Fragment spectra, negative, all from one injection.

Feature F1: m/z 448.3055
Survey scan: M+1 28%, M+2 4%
448.3052: 100.0 C26H42NO5- (precursor), 74.0232: 33.6 C2H4NO2-, 197.7800: 2.5, 386.3048: 1.9 C25H40NO2- loss of CH2O3, 404.3180: 1.3
112.0733: 1.1
Interpretation: The ion is C26H42NO5-. Class: Steroids and steroid derivatives. (p = 1.00). RT = 343 s CE 30.

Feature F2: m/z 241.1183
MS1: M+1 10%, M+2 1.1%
241.1182: 100.0 C11H17N2O4- (precursor), 197.1282: 95.9 C10H17N2O2- loss of CO2, 141.1019: 13.5 C7H13N2O-, 82.0284: 11.6 C4H4NO-, 130.0858: 8.4 C6H12NO2-
Interpretation: C11H17N2O4-; most likely C11H18N2O4 as [M-H]-. No structure assigned. Class: Carboxylic acids and derivatives. (p = 1.00). RT = 343 s CE 30.
Structure candidates for C11H18N2O4 [M-H]-, most likely first: Pyroglutamylleucine, CC(C)CC(NC(=O)C1CCC(=O)N1)C(=O)O: 0.41 | PyroglutamylIsoleucine, CCC(C)C(NC(=O)C1CCC(=O)N1)C(=O)O: 0.28 | 2-[(5-oxopyrrolidine-2-carbonyl)amino]hexanoic acid, CCCCC(NC(=O)C1CCC(=O)N1)C(=O)O: 0.05 | not listed: 0.26

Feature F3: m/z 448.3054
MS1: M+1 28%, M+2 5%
448.3050: 100.0 C26H42NO5- (precursor), 74.0231: 36.7 C2H4NO2-, 386.3042: 1.9 C25H40NO2- loss of CH2O3, 112.0733: 1.3
Interpretation: The ion is C26H42NO5-. Class: Steroids and steroid derivatives. (p = 1.00). RT = 346 s CE 30.

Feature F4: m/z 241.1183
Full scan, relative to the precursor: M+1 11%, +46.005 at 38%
197.1288: 100.0 C10H17N2O2- loss of CO2, 241.1184: 93.4 C11H17N2O4- (precursor), 197.1492: 14.2, 141.1016: 10.4 C7H13N2O-, 82.0282: 8.2 C4H4NO-
130.0860: 7.0 C6H12NO2-
Interpretation: C11H17N2O4-; most likely C11H18N2O4 as [M-H]-. No structure assigned. Class: Carboxylic acids and derivatives. (p = 0.99). RT = 346 s CE 30.
Structure candidates for C11H18N2O4 [M-H]-, most likely first: Pyroglutamylleucine, CC(C)CC(NC(=O)C1CCC(=O)N1)C(=O)O: 0.41 | PyroglutamylIsoleucine, CCC(C)C(NC(=O)C1CCC(=O)N1)C(=O)O: 0.28 | 2-[(5-oxopyrrolidine-2-carbonyl)amino]hexanoic acid, CCCCC(NC(=O)C1CCC(=O)N1)C(=O)O: 0.05 | not listed: 0.26

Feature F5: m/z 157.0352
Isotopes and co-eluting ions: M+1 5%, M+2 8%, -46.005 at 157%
114.0292: 100.0 C3H4N3O2- loss of HNCO, 97.0027: 96.3 C3HN2O2- loss of CH4N2O, 71.0235: 10.6 C2H3N2O- loss of C2H2N2O2, 157.0356: 9.9 C4H5N4O3- (precursor)
Interpretation: [M-H]- of Allantoin (C4H6N4O3); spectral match. NC(=O)NC1NC(=O)NC1=O The spectrum does not separate it from allantonin (NC(=O)Nc1[nH]c(=O)[nH]c1O). Belongs to Azoles. RT = 347 s CE 30.

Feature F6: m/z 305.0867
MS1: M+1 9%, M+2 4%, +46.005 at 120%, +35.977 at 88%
59.0123: 100.0 C2H3O2-, 89.0228: 85.5 C3H5O3-, 71.0121: 73.1 C3H3O2-, 101.0229: 33.3 C4H5O3-, 199.9875: 27.0
85.0277: 14.3 C4H5O2-, 113.0235: 12.2 C5H5O3-, 275.9115: 10.8, 97.0281: 10.6 C5H5O2-, 240.7945: 9.6
124.0423: 8.2, 183.1449: 7.9
Interpretation: The ion is C12H17O9-. (p = 0.99). RT = 347 s CE 30.

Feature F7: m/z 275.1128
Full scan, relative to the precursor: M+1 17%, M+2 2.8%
173.0440: 100.0 C7H9O5-, 275.1126: 59.7 C12H19O7- (precursor), 101.0590: 51.3 C5H9O2-, 93.0329: 40.9 C6H5O-, 197.1116: 30.6
111.0433: 8.2 C6H7O2-, 87.0075: 4.1 C3H3O3-, 59.0122: 4.0, 73.0104: 3.5, 108.0822: 3.3
94.8724: 3.2, 53.9972: 3.1
Interpretation: The ion is C12H19O7-. Class: Organooxygen compounds. (p = 1.00). RT = 347 s CE 30.

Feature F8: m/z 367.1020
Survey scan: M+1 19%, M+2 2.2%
193.0492: 100.0 C10H9O4-, 134.0358: 30.3 C8H6O2-•, 191.0547: 12.1 C7H11O6- quinate, 173.0439: 6.0 C7H9O5-, 149.0593: 5.8 C9H9O2-
367.1013: 5.6 C17H19O9- (precursor)
Interpretation: [M-H]-, C17H20O9, COc1cc(C=CC(=O)OC2CC(O)(C(=O)O)CC(O)C2O)ccc1O, 3-O-Feruloylquinic acid [level 2]. Compound class: Organooxygen compounds. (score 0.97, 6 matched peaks). RT = 349 s CE 30.

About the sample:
Sample origin: Homo sapiens
Acquired on: Thermo Q Exactive Plus Orbitrap
Preparation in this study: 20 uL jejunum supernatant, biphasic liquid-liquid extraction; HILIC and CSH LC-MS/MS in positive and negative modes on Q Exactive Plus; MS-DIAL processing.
Time: time point 11
Method: HILIC, negative mode
Material: jejunum lumen supernatant
Sample: factor: Time point 11
Title: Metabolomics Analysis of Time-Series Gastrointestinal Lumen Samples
